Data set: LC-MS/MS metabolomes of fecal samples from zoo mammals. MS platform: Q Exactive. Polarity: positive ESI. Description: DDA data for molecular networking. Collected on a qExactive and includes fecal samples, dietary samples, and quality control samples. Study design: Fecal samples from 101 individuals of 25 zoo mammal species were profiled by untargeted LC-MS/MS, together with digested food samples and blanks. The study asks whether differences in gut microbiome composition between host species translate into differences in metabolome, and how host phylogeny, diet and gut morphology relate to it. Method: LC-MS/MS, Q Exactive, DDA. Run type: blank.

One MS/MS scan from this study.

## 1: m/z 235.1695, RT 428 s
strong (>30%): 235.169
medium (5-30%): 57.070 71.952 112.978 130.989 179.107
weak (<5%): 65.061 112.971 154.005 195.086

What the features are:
1 (235.1695): C15H23O2+; most likely C15H22O2 as [M+H]+. No structure assigned.
Chance of each structure for C15H22O2 [M+H]+: 0.22 3,5-Ditert-butyl-4-hydroxybenzaldehyde, CC(C)(C)c1cc(C=O)cc(C(C)(C)C)c1O | 0.22 3,5-Di-tert-butylsalicylaldehyde, CC(C)(C)c1cc(C=O)c(O)c(C(C)(C)C)c1 | 0.08 3,5-Di-tert-butylbenzoic acid, CC(C)(C)c1cc(C(=O)O)cc(C(C)(C)C)c1 | 0.48 other
Annotated peaks: m/z 57.070 C4H9+ loss of C11H14O2 | m/z 179.107 C11H15O2+ loss of C4H8 | m/z 235.169 C15H23O2+ (precursor)
